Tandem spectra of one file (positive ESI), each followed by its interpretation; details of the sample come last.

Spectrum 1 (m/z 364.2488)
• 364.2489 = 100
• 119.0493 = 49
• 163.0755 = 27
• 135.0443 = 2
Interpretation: The ion is C21H34NO4+. Class: Benzene and substituted derivatives. (p = 0.99). Elutes at 467 s.
Peaks: m/z 364.2489 precursor; m/z 163.0755 C10H11O2+; m/z 119.0493 C8H7O+

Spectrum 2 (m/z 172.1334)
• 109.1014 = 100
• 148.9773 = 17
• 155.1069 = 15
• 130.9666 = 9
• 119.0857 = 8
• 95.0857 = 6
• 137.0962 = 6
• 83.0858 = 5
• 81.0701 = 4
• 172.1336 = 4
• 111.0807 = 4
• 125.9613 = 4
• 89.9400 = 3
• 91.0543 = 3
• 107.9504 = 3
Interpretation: Ion C9H18NO2+, likely [M+NH4]+ of C9H14O2; structure open. (p = 0.82). Elutes at 350 s.
Peaks: m/z 172.1336 precursor; m/z 155.1069 C9H15O2+ loss of NH3; m/z 137.0962 C9H13O+ loss of H2O + NH3; m/z 119.0857 C9H11+ loss of 2 H2O + NH3; m/z 109.1014 C8H13+ loss of CH5NO2; m/z 95.0857 C7H11+ loss of C2H7NO2; m/z 83.0858 C6H11+ loss of C3H7NO2; m/z 81.0701 C6H9+ loss of C3H9NO2

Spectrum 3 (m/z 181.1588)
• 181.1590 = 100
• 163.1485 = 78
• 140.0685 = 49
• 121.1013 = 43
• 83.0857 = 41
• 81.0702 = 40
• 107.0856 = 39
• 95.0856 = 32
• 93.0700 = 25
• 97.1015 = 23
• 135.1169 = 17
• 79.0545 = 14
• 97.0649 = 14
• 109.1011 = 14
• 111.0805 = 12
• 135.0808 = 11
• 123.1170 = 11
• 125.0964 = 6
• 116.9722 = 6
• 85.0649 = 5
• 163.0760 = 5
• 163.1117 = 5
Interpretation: The ion is C12H21O+. (p = 1.00). Elutes at 446 s.
Peaks: m/z 181.1590 precursor; m/z 163.1485 C12H19+ loss of H2O; m/z 135.1169 C10H15+ loss of C2H6O; m/z 125.0964 C8H13O+ loss of C4H8; m/z 123.1170 C9H15+ loss of C3H6O; m/z 121.1013 C9H13+ loss of C3H8O; m/z 111.0805 C7H11O+ loss of C5H10; m/z 109.1011 C8H13+ loss of C4H8O; m/z 107.0856 C8H11+ loss of C4H10O; m/z 97.1015 C7H13+ loss of C5H8O; m/z 97.0649 C6H9O+ loss of C6H12; m/z 95.0856 C7H11+ loss of C5H10O; m/z 93.0700 C7H9+ loss of C5H12O; m/z 85.0649 C5H9O+ loss of C7H12; m/z 83.0857 C6H11+ loss of C6H10O; m/z 81.0702 C6H9+ loss of C6H12O; m/z 79.0545 C6H7+ loss of C6H14O

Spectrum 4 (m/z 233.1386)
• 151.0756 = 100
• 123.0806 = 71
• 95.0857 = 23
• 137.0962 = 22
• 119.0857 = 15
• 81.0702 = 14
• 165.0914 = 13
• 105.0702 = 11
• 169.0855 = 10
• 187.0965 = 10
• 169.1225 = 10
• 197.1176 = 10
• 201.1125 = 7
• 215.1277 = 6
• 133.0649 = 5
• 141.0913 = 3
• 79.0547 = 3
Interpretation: Ion C11H21O5+, likely [M+H]+ of C11H20O5; structure open. (p = 0.94). Elutes at 349 s.
Peaks: m/z 215.1277 C11H19O4+ loss of H2O; m/z 201.1125 C10H17O4+ loss of CH4O; m/z 197.1176 C11H17O3+ loss of 2 H2O; m/z 187.0965 C9H15O4+ loss of C2H6O; m/z 169.1225 C10H17O2+ loss of CH2O2 + H2O; m/z 169.0855 C9H13O3+ loss of C2H8O2; m/z 165.0914 C10H13O2+ loss of CH8O3; m/z 151.0756 C9H11O2+ loss of C2H10O3; m/z 137.0962 C9H13O+ loss of C2H8O4; m/z 133.0649 C9H9O+ loss of C2H12O4; m/z 123.0806 C8H11O+ loss of C3H10O4; m/z 119.0857 C9H11+ loss of C2H10O5; m/z 105.0702 C8H9+ loss of C3H12O5; m/z 95.0857 C7H11+ loss of C4H10O5; m/z 81.0702 C6H9+ loss of C5H12O5

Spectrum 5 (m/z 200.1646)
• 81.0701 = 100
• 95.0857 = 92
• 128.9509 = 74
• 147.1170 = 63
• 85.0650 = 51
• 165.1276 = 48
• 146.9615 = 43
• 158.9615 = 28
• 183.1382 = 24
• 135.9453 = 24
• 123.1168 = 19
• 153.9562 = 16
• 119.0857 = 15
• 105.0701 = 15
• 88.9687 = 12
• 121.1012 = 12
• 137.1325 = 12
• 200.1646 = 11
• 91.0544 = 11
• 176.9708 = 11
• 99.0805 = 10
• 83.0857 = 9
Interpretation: The ion is C11H22NO2+. (p = 0.96). Elutes at 462 s.
Peaks: m/z 200.1646 precursor; m/z 183.1382 C11H19O2+ loss of NH3; m/z 165.1276 C11H17O+ loss of H2O + NH3; m/z 147.1170 C11H15+ loss of 2 H2O + NH3; m/z 137.1325 C10H17+ loss of CH5NO2; m/z 123.1168 C9H15+ loss of C2H7NO2; m/z 121.1012 C9H13+ loss of C2H9NO2; m/z 119.0857 C9H11+ loss of C2H11NO2; m/z 105.0701 C8H9+ loss of C3H13NO2; m/z 99.0805 C6H11O+ loss of C5H11NO; m/z 95.0857 C7H11+ loss of C4H11NO2; m/z 91.0544 C7H7+ loss of C4H15NO2; m/z 85.0650 C5H9O+ loss of C6H13NO; m/z 83.0857 C6H11+ loss of C5H11NO2; m/z 81.0701 C6H9+ loss of C5H13NO2

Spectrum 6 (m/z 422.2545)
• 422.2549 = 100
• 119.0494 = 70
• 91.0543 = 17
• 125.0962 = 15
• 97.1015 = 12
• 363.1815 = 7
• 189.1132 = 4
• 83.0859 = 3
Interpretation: The ion is C23H36NO6+. (p = 0.90). Elutes at 373 s.
Peaks: m/z 422.2549 precursor; m/z 363.1815 C20H27O6+ loss of C3H9N; m/z 189.1132 C9H17O4+; m/z 125.0962 C8H13O+; m/z 119.0494 C8H7O+; m/z 97.1015 C7H13+; m/z 91.0543 C7H7+; m/z 83.0859 C6H11+

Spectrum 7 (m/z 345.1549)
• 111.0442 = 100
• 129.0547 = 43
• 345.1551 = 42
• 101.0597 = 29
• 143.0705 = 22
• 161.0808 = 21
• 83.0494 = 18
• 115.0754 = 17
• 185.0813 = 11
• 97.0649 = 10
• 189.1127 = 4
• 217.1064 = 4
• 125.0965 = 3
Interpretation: The ion is C16H25O8+. (p = 0.99). Elutes at 360 s.
Peaks: m/z 345.1551 precursor; m/z 189.1127 C9H17O4+ loss of C7H8O4; m/z 185.0813 C9H13O4+ loss of C7H12O4; m/z 161.0808 C7H13O4+ loss of C9H12O4; m/z 143.0705 C7H11O3+; m/z 129.0547 C6H9O3+; m/z 115.0754 C6H11O2+; m/z 111.0442 C6H7O2+; m/z 101.0597 C5H9O2+; m/z 97.0649 C6H9O+; m/z 83.0494 C5H7O+

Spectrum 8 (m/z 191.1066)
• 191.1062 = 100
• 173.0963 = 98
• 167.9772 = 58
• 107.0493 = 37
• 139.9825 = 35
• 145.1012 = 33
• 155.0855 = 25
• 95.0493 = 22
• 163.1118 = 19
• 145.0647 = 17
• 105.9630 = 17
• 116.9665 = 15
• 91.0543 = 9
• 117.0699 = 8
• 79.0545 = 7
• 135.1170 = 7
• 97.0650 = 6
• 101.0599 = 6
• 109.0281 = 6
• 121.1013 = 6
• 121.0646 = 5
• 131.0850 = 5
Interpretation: The ion is C12H15O2+. (p = 1.00). Elutes at 444 s.
Structure candidates, most likely first: O=C(O)CCCCCCC1=CC=CC1=O as [M+H-H2O]+ (in silico), p=0.11; CCC=Cc1oc(O)c2c1CCC=C2 as [M+H]+, p=0.05; other, p=0.84
Peaks: m/z 191.1062 precursor; m/z 173.0963 C12H13O+ loss of H2O; m/z 163.1118 C11H15O+ loss of CO; m/z 155.0855 C12H11+ loss of 2 H2O; m/z 145.1012 C11H13+ loss of CH2O2; m/z 145.0647 C10H9O+ loss of C2H6O; m/z 135.1170 C10H15+ loss of C2O2; m/z 131.0850 C10H11+ loss of C2H4O2; m/z 121.1013 C9H13+ loss of C3H2O2; m/z 121.0646 C8H9O+ loss of C4H6O; m/z 117.0699 C9H9+ loss of C3H6O2; m/z 109.0281 C6H5O2+ loss of C6H10; m/z 107.0493 C7H7O+ loss of C5H8O; m/z 101.0599 C5H9O2+ loss of C7H6; m/z 97.0650 C6H9O+ loss of C6H6O; m/z 95.0493 C6H7O+ loss of C6H8O; m/z 91.0543 C7H7+ loss of C5H8O2; m/z 79.0545 C6H7+ loss of C6H8O2

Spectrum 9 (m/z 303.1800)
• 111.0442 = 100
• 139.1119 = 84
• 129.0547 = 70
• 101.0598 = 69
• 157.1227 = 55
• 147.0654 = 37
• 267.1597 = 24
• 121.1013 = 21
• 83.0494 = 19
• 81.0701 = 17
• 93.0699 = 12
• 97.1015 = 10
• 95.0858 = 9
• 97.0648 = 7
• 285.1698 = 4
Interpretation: The ion is C15H27O6+. (p = 1.00). Elutes at 473 s.
Peaks: m/z 267.1597 C15H23O4+ loss of 2 H2O; m/z 157.1227 C9H17O2+ loss of C6H10O4; m/z 147.0654 C6H11O4+ loss of C9H16O2; m/z 139.1119 C9H15O+ loss of C6H12O5; m/z 129.0547 C6H9O3+ loss of C9H18O3; m/z 121.1013 C9H13+ loss of C6H14O6; m/z 111.0442 C6H7O2+ loss of C9H20O4; m/z 101.0598 C5H9O2+; m/z 97.1015 C7H13+; m/z 97.0648 C6H9O+; m/z 95.0858 C7H11+; m/z 93.0699 C7H9+; m/z 83.0494 C5H7O+; m/z 81.0701 C6H9+

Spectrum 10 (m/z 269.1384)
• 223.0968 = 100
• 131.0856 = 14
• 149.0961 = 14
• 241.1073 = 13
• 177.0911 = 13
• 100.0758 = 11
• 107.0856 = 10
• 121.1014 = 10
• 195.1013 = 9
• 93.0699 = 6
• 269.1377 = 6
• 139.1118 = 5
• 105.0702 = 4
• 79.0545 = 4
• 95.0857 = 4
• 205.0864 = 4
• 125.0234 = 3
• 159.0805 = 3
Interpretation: Ion C14H21O5+, likely [M+H]+ of C14H20O5; structure open. (p = 0.97). Elutes at 458 s.
Peaks: m/z 269.1377 precursor; m/z 241.1073 C12H17O5+ loss of C2H4; m/z 223.0968 C12H15O4+ loss of C2H6O; m/z 195.1013 C11H15O3+ loss of C3H6O2; m/z 177.0911 C11H13O2+ loss of C3H8O3; m/z 149.0961 C10H13O+ loss of C4H8O4; m/z 139.1118 C9H15O+ loss of C5H6O4; m/z 131.0856 C10H11+ loss of C4H10O5; m/z 121.1014 C9H13+ loss of C5H8O5; m/z 107.0856 C8H11+ loss of C6H10O5; m/z 93.0699 C7H9+ loss of C7H12O5

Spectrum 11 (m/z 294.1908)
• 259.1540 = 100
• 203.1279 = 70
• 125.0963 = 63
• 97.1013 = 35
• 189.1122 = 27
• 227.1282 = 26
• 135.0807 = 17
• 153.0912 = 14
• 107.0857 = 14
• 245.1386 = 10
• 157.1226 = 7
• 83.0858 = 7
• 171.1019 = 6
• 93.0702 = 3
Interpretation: Ion C13H28NO6+, likely [M+NH4]+ of C13H24O6; structure open. (p = 0.99). Elutes at 389 s.
Structure candidates for C13H24O6 [M+NH4]+, most likely first: 9-O-(2,3-dihydroxypropyl) 1-O-methyl nonanedioate, COC(=O)CCCCCCCC(=O)OCC(O)CO (in silico), p=0.09; COC(=O)CCCCCCCC(=O)OC(CO)CO (in silico), p=0.03; other, p=0.88
Peaks: m/z 259.1540 C13H23O5+ loss of H2O + NH3; m/z 245.1386 C12H21O5+ loss of CH7NO; m/z 227.1282 C12H19O4+ loss of CH9NO2; m/z 203.1279 C10H19O4+ loss of C3H9NO2; m/z 189.1122 C9H17O4+ loss of C4H11NO2; m/z 157.1226 C9H17O2+ loss of C4H11NO4; m/z 153.0912 C9H13O2+ loss of C4H15NO4; m/z 135.0807 C9H11O+ loss of C4H17NO5; m/z 125.0963 C8H13O+ loss of C5H15NO5; m/z 107.0857 C8H11+ loss of C5H17NO6; m/z 97.1013 C7H13+ loss of C6H15NO6; m/z 83.0858 C6H11+

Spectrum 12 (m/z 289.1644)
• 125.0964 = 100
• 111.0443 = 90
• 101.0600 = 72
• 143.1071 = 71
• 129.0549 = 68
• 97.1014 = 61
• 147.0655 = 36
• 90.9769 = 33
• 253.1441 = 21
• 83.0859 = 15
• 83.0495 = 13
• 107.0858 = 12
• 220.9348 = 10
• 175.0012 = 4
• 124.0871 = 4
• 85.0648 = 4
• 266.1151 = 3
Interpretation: The ion is C14H25O6+. (p = 0.99). Elutes at 430 s.
Peaks: m/z 253.1441 C14H21O4+ loss of 2 H2O; m/z 147.0655 C6H11O4+ loss of C8H14O2; m/z 143.1071 C8H15O2+ loss of C6H10O4; m/z 129.0549 C6H9O3+ loss of C8H16O3; m/z 125.0964 C8H13O+ loss of C6H12O5; m/z 111.0443 C6H7O2+ loss of C8H18O4; m/z 107.0858 C8H11+ loss of C6H14O6; m/z 101.0600 C5H9O2+ loss of C9H16O4; m/z 97.1014 C7H13+ loss of C7H12O6; m/z 83.0859 C6H11+; m/z 83.0495 C5H7O+

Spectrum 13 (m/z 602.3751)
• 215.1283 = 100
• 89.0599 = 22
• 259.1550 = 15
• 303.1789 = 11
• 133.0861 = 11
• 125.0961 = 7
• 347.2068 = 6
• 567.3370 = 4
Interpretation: Ion C27H56NO13+, likely [M+NH4]+ of C27H52O13; structure open. (p = 0.98). Elutes at 407 s.
Structure candidates for C27H52O13 [M+NH4]+, most likely first: O=C(O)CCCCCCCC(=O)OCCOCCOCCOCCOCCOCCOCCOCCOCCO (in silico), p=0.15; O=C(CCCCCCCC(=O)OCCOCCOCCOCCOCCO)OCCOCCOCCOCCO (in silico), p=0.07; other, p=0.78
Peaks: m/z 259.1550 C13H23O5+; m/z 215.1283 C11H19O4+; m/z 133.0861 C6H13O3+; m/z 125.0961 C8H13O+; m/z 89.0599 C4H9O2+

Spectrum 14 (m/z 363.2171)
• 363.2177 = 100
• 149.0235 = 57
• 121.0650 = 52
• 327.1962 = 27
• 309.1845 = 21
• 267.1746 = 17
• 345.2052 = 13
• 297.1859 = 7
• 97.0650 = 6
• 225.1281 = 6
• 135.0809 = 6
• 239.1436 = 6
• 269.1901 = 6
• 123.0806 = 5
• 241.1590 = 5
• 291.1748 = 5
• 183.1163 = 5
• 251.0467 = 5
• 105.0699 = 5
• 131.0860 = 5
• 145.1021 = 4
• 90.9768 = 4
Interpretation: [M+H]+ of C21H30O5: Hydrocortisone, CC12CCC(=O)C=C1CCC1C2C(O)CC2(C)C1CCC2(O)C(=O)CO, or an isomer much like it. Class: Steroids and steroid derivatives. (p = 0.93). Elutes at 390 s.
Structure candidates for C21H30O5 [M+H]+, most likely first: Hydrocortisone, CC12CCC(=O)C=C1CCC1C2C(O)CC2(C)C1CCC2(O)C(=O)CO, p=0.41; CC12CCC(=O)C=C1CCC1C2C(O)CC2(C)C1CCC21OC1(O)CO, p=0.10; CC1CC(=O)C=C2CCC3C(C(O)CC4(C)C3CCC4(O)C(=O)CO)C21, p=0.09; CC12CCC(=O)C=C1CCC1C2C(O)CC2(O)C1CCC2(C)C(=O)CO, p=0.06; 18-hydroxycorticosterone, CC12CCC(=O)C=C1CCC1C2C(O)CC2(CO)C(C(=O)CO)CCC12, p=0.05; other, p=0.29
Peaks: m/z 363.2177 precursor; m/z 327.1962 C21H27O3+ loss of 2 H2O; m/z 309.1845 C21H25O2+ loss of 3 H2O; m/z 297.1859 C20H25O2+ loss of CH6O3; m/z 291.1748 C21H23O+ loss of H8O4; m/z 269.1901 C19H25O+ loss of C2H6O4; m/z 267.1746 C19H23O+ loss of C2H8O4; m/z 241.1590 C17H21O+ loss of C4H10O4; m/z 183.1163 C14H15+ loss of C7H16O5; m/z 149.0235 C8H5O3+; m/z 145.1021 C11H13+; m/z 135.0809 C9H11O+; m/z 131.0860 C10H11+; m/z 123.0806 C8H11O+; m/z 121.0650 C8H9O+; m/z 105.0699 C8H9+; m/z 97.0650 C6H9O+

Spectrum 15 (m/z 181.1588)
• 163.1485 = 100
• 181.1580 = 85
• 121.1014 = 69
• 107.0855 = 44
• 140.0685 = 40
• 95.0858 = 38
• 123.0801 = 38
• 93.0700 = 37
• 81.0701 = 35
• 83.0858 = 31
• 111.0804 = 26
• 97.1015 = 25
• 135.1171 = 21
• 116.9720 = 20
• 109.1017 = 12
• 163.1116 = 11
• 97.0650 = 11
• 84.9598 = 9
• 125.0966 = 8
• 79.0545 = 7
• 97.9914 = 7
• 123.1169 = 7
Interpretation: The ion is C12H21O+. (p = 1.00). Elutes at 410 s.
Peaks: m/z 181.1580 precursor; m/z 163.1485 C12H19+ loss of H2O; m/z 135.1171 C10H15+ loss of C2H6O; m/z 125.0966 C8H13O+ loss of C4H8; m/z 123.1169 C9H15+ loss of C3H6O; m/z 123.0801 C8H11O+ loss of C4H10; m/z 121.1014 C9H13+ loss of C3H8O; m/z 111.0804 C7H11O+ loss of C5H10; m/z 109.1017 C8H13+ loss of C4H8O; m/z 107.0855 C8H11+ loss of C4H10O; m/z 97.1015 C7H13+ loss of C5H8O; m/z 97.0650 C6H9O+ loss of C6H12; m/z 95.0858 C7H11+ loss of C5H10O; m/z 93.0700 C7H9+ loss of C5H12O; m/z 83.0858 C6H11+ loss of C6H10O; m/z 81.0701 C6H9+ loss of C6H12O; m/z 79.0545 C6H7+ loss of C6H14O

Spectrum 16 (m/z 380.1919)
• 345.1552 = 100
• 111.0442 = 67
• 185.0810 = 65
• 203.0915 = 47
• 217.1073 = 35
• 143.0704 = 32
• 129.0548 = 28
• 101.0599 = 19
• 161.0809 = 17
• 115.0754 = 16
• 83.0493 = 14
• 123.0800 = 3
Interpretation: Ion C16H30NO9+, likely [M+NH4]+ of C16H26O9; structure open. Class: Glycerolipids. (p = 0.98). Elutes at 361 s.
Peaks: m/z 345.1552 C16H25O8+ loss of H2O + NH3; m/z 217.1073 C10H17O5+ loss of C6H13NO4; m/z 203.0915 C9H15O5+ loss of C7H15NO4; m/z 185.0810 C9H13O4+ loss of C7H17NO5; m/z 161.0809 C7H13O4+; m/z 143.0704 C7H11O3+; m/z 129.0548 C6H9O3+; m/z 115.0754 C6H11O2+; m/z 111.0442 C6H7O2+; m/z 101.0599 C5H9O2+; m/z 83.0493 C5H7O+

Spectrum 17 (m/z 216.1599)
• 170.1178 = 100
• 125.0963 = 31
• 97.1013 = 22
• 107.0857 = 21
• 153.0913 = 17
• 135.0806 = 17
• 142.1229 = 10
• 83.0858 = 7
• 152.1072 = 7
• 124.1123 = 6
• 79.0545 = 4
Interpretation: Ion C11H22NO3+, likely [M+H]+ of C11H21NO3; structure open. Class: Fatty Acyls. (p = 0.97). Elutes at 391 s.
Structure candidates for C11H21NO3 [M+H]+, most likely first: ethyl 9-amino-9-oxononanoate, CCOC(=O)CCCCCCCC(N)=O, p=0.24; other, p=0.76
Peaks: m/z 170.1178 C9H16NO2+ loss of C2H6O; m/z 153.0913 C9H13O2+ loss of C2H9NO; m/z 152.1072 C9H14NO+ loss of C2H8O2; m/z 142.1229 C8H16NO+ loss of C3H6O2; m/z 135.0806 C9H11O+ loss of C2H11NO2; m/z 125.0963 C8H13O+ loss of C3H9NO2; m/z 124.1123 C8H14N+ loss of C3H8O3; m/z 107.0857 C8H11+ loss of C3H11NO3; m/z 97.1013 C7H13+ loss of C4H9NO3; m/z 83.0858 C6H11+ loss of C5H11NO3; m/z 79.0545 C6H7+ loss of C5H15NO3

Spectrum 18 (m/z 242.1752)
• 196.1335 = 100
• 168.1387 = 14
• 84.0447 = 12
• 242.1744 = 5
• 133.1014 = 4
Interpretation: Ion C13H24NO3+, likely [M+H]+ of C13H23NO3; structure open. (p = 0.85). Elutes at 429 s.
Peaks: m/z 242.1744 precursor; m/z 196.1335 C11H18NO2+ loss of C2H6O; m/z 168.1387 C10H18NO+ loss of C3H6O2; m/z 84.0447 C4H6NO+ loss of C9H18O2

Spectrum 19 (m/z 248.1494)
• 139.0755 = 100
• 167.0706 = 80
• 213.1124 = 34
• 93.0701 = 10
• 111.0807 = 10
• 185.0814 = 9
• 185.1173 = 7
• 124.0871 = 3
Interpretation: Ion C11H22NO5+, likely [M+NH4]+ of C11H18O5; structure open. (p = 0.94). Elutes at 346 s.
Peaks: m/z 213.1124 C11H17O4+ loss of H2O + NH3; m/z 185.1173 C10H17O3+ loss of CH5NO2; m/z 185.0814 C9H13O4+ loss of C2H9NO; m/z 167.0706 C9H11O3+ loss of C2H11NO2; m/z 139.0755 C8H11O2+ loss of C3H11NO3; m/z 111.0807 C7H11O+ loss of C4H11NO4; m/z 93.0701 C7H9+ loss of C4H13NO5

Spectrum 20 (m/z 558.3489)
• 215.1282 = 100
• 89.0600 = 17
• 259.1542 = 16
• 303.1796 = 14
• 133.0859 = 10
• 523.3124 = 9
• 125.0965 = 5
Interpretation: Ion C25H52NO12+, likely [M+NH4]+ of C25H48O12; structure open. (p = 0.99). Elutes at 404 s.
Structure candidates for C25H48O12 [M+NH4]+, most likely first: O=C(O)CCCCCCCC(=O)OCCOCCOCCOCCOCCOCCOCCOCCO (in silico), p=0.13; O=C(CCCCCCCC(=O)OCCOCCOCCOCCO)OCCOCCOCCOCCO (in silico), p=0.09; other, p=0.78
Peaks: m/z 523.3124 C25H47O11+ loss of H2O + NH3; m/z 303.1796 C15H27O6+; m/z 259.1542 C13H23O5+; m/z 215.1282 C11H19O4+; m/z 133.0859 C6H13O3+; m/z 125.0965 C8H13O+; m/z 89.0600 C4H9O2+

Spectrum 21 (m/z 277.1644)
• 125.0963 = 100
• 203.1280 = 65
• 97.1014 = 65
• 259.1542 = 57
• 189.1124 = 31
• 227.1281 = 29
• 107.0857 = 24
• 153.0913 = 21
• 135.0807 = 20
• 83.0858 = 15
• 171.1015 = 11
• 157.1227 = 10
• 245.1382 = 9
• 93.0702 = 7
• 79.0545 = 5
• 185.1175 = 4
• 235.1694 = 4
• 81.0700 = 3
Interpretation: Ion C13H25O6+, likely [M+H]+ of C13H24O6; structure open. (p = 1.00). Elutes at 389 s.
Structure candidates for C13H24O6 [M+H]+, most likely first: 9-O-(2,3-dihydroxypropyl) 1-O-methyl nonanedioate, COC(=O)CCCCCCCC(=O)OCC(O)CO (in silico), p=0.07; other, p=0.93
Peaks: m/z 259.1542 C13H23O5+ loss of H2O; m/z 245.1382 C12H21O5+ loss of CH4O; m/z 227.1281 C12H19O4+ loss of CH6O2; m/z 203.1280 C10H19O4+ loss of C3H6O2; m/z 189.1124 C9H17O4+ loss of C4H8O2; m/z 171.1015 C9H15O3+ loss of C4H10O3; m/z 157.1227 C9H17O2+ loss of C4H8O4; m/z 135.0807 C9H11O+ loss of C4H14O5; m/z 125.0963 C8H13O+ loss of C5H12O5; m/z 107.0857 C8H11+ loss of C5H14O6; m/z 97.1014 C7H13+ loss of C6H12O6; m/z 93.0702 C7H9+ loss of C6H16O6; m/z 83.0858 C6H11+ loss of C7H14O6; m/z 79.0545 C6H7+ loss of C7H18O6

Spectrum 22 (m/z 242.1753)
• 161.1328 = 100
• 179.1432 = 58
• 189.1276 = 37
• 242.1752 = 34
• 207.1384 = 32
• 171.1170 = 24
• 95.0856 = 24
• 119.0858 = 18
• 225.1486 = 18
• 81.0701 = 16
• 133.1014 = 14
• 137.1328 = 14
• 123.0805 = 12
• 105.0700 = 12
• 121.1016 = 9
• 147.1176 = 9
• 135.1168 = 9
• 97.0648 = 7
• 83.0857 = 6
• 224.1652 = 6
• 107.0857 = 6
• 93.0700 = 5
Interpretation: The ion is C13H24NO3+. (p = 0.99). Elutes at 388 s.
Peaks: m/z 242.1752 precursor; m/z 225.1486 C13H21O3+ loss of NH3; m/z 224.1652 C13H22NO2+ loss of H2O; m/z 207.1384 C13H19O2+ loss of H2O + NH3; m/z 189.1276 C13H17O+ loss of 2 H2O + NH3; m/z 179.1432 C12H19O+ loss of CH5NO2; m/z 171.1170 C13H15+ loss of H9NO3; m/z 161.1328 C12H17+ loss of CH7NO3; m/z 147.1176 C11H15+ loss of C2H9NO3; m/z 137.1328 C10H17+ loss of C3H7NO3; m/z 135.1168 C10H15+ loss of C3H9NO3; m/z 133.1014 C10H13+ loss of C3H11NO3; m/z 123.0805 C8H11O+ loss of C5H13NO2; m/z 121.1016 C9H13+ loss of C4H11NO3; m/z 119.0858 C9H11+ loss of C4H13NO3; m/z 107.0857 C8H11+ loss of C5H13NO3; m/z 105.0700 C8H9+ loss of C5H15NO3; m/z 97.0648 C6H9O+ loss of C7H15NO2; m/z 95.0856 C7H11+ loss of C6H13NO3; m/z 93.0700 C7H9+ loss of C6H15NO3; m/z 83.0857 C6H11+ loss of C7H13NO3; m/z 81.0701 C6H9+ loss of C7H15NO3

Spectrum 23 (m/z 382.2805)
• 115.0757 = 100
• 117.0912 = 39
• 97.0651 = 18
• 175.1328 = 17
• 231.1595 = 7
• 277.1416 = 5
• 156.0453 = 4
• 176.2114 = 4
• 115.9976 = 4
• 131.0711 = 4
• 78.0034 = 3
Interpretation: Ion C18H40NO7+, likely [M+NH4]+ of C18H36O7; structure open. Class: Organooxygen compounds. (p = 0.97). Elutes at 384 s.
Structure candidates for C18H36O7 [M+NH4]+, most likely first: CC(O)COC(C)COC(C)COC(C)COC(C)COCC1CO1 (in silico), p=0.07; CC(O)COC(C)COCC(C)OCC(C)OCC1COC(C)(C)O1, p=0.04; CC(=O)COCC(C)OCC(C)OCC(C)OCC(C)OCC(C)O (in silico), p=0.03; other, p=0.86
Peaks: m/z 175.1328 C9H19O3+; m/z 117.0912 C6H13O2+; m/z 115.0757 C6H11O2+; m/z 97.0651 C6H9O+

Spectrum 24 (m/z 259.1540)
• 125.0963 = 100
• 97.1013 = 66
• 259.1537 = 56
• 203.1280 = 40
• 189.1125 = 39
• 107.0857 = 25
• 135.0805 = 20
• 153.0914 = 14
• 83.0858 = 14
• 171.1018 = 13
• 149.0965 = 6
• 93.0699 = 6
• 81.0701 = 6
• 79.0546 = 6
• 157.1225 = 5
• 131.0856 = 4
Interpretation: Level 3: related to the [M+H]+ ion of Diethyl 2-methyl-3-oxosuccinate, CCOC(=O)C(=O)C(C)C(=O)OCC, with +C4H8 (+56.0626 Da). Likely C13H22O5, observed as [M+H]+. The formula is firmer than the structure. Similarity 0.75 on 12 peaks. Co-elutes with scan 21, which gives this ion as a fragment: possibly formed in the source. Elutes at 388 s.
Peaks: m/z 259.1537 precursor; m/z 203.1280 C10H19O4+ loss of C3H4O; m/z 157.1225 C9H17O2+ loss of C4H6O3; m/z 153.0914 C9H13O2+ loss of C4H10O3; m/z 135.0805 C9H11O+ loss of C4H12O4; m/z 125.0963 C8H13O+ loss of C5H10O4; m/z 107.0857 C8H11+ loss of C5H12O5; m/z 97.1013 C7H13+ loss of C6H10O5; m/z 93.0699 C7H9+ loss of C6H14O5; m/z 83.0858 C6H11+ loss of C7H12O5; m/z 81.0701 C6H9+ loss of C7H14O5; m/z 79.0546 C6H7+ loss of C7H16O5

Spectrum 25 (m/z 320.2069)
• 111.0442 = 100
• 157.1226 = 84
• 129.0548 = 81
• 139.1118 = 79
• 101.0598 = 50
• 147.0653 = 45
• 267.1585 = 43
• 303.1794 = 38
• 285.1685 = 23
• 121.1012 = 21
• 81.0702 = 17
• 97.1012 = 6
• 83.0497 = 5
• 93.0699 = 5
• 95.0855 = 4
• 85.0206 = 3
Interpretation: The ion is C15H30NO6+. (p = 1.00). Elutes at 473 s.
Peaks: m/z 267.1585 C15H23O4+ loss of 2 H2O + NH3; m/z 157.1226 C9H17O2+ loss of C6H13NO4; m/z 147.0653 C6H11O4+ loss of C9H19NO2; m/z 139.1118 C9H15O+ loss of C6H15NO5; m/z 129.0548 C6H9O3+ loss of C9H21NO3; m/z 121.1012 C9H13+ loss of C6H17NO6; m/z 111.0442 C6H7O2+; m/z 101.0598 C5H9O2+; m/z 97.1012 C7H13+; m/z 95.0855 C7H11+; m/z 93.0699 C7H9+; m/z 83.0497 C5H7O+; m/z 81.0702 C6H9+

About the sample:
Instrument: Q-Exactive
Sample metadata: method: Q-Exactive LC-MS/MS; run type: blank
Study: DOM Scripps Pier - 02162016
Tags: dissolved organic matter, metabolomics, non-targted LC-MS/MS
